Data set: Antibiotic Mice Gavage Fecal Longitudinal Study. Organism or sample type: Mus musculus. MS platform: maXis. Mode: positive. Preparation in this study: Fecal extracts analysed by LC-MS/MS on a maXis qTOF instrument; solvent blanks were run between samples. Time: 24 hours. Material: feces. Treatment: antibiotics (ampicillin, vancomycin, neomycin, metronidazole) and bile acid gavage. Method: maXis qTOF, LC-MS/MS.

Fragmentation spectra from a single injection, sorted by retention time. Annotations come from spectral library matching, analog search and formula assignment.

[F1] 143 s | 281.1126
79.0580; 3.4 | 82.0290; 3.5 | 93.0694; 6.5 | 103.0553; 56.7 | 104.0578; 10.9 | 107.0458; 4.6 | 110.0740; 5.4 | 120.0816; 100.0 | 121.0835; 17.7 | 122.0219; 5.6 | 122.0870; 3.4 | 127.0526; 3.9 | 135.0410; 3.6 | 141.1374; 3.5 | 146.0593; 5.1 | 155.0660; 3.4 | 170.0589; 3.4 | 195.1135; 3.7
Likely formula C13H16N2O5 ([M+H]+, ion C13H17N2O5+). Class: Carboxylic acids and derivatives. (p = 0.95).
Structure candidates for C13H16N2O5 [M+H]+, most likely first: H-phe-asp-oh, NC(Cc1ccccc1)C(=O)NC(CC(=O)O)C(=O)O (0.23); Asp-Phe, NC(CC(=O)O)C(=O)NC(Cc1ccccc1)C(=O)O (0.04); CC(NC(=O)NC(Cc1ccccc1)C(=O)O)C(=O)O (in silico) (0.03); something else (0.70)

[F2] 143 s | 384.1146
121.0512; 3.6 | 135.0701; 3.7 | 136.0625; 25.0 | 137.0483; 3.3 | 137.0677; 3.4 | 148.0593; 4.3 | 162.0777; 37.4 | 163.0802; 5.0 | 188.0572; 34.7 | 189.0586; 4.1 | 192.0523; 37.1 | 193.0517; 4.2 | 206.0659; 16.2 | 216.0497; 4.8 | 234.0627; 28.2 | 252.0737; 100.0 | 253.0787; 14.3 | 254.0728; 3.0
[M+H]+ of S-N6-succinyladenosine (C14H17N5O8); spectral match. O=C(O)CC(Nc1ncnc2c1ncn2C1OC(CO)C(O)C1O)C(=O)O. Class: Nucleosides, nucleotides, and analogues / Purine nucleosides.

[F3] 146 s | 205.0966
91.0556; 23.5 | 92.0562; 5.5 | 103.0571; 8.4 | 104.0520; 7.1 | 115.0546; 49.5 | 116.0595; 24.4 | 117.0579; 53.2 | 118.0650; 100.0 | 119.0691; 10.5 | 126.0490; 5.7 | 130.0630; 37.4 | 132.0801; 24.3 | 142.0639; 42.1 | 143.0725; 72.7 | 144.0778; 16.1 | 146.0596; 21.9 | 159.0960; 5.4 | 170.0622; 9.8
C11H12N2O2, seen as [M+H]+. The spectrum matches Tryptophan, NC(Cc1c[nH]c2ccccc12)C(=O)O (MSI level 2). (Organoheterocyclic compounds / Indoles and derivatives)

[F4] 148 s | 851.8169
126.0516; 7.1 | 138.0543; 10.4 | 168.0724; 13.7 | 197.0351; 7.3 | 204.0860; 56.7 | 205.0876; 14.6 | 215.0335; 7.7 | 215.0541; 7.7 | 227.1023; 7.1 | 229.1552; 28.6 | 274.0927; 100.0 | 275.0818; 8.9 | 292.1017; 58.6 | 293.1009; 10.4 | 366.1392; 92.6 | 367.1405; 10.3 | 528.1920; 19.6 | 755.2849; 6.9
No confident match or formula.

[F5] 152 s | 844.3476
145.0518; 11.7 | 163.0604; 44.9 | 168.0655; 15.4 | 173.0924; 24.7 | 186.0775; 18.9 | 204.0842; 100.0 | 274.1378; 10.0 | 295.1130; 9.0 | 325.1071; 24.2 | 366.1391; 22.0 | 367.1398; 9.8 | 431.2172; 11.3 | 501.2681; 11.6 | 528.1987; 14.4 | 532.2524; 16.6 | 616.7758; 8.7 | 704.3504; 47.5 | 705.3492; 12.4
No confident match or formula.

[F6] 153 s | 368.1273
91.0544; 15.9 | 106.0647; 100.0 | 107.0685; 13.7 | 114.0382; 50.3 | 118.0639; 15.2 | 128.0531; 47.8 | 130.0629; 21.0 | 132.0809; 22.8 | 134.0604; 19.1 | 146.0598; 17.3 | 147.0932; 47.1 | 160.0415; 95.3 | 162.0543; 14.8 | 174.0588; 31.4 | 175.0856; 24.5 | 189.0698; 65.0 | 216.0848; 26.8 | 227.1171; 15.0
Main product ions: 160.0415 C6H10NO2S+, 106.0647 C7H8N+. Likely formula C16H21N3O5S ([M+H]+, ion C16H22N3O5S+). Class: Carboxylic acids and derivatives. (p = 0.93).
Structure candidates for C16H21N3O5S [M+H]+, most likely first: CC1(C)SC(C(NC(=O)C(N)c2ccccc2)C(=O)O)NC1C(=O)O (0.48); something else (0.52)

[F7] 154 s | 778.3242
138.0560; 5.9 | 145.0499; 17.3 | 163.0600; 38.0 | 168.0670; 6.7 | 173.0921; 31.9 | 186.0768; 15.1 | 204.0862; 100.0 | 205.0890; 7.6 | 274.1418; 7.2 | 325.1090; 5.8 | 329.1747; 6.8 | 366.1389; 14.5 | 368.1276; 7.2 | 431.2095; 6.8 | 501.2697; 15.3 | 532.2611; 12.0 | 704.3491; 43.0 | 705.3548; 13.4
Unassigned.

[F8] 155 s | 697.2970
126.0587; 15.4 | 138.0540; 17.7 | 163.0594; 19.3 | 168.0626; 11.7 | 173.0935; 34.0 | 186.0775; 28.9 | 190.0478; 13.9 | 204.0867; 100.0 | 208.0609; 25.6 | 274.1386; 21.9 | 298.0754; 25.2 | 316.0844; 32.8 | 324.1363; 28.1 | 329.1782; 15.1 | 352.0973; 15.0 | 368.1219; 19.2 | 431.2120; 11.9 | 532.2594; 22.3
Unassigned.
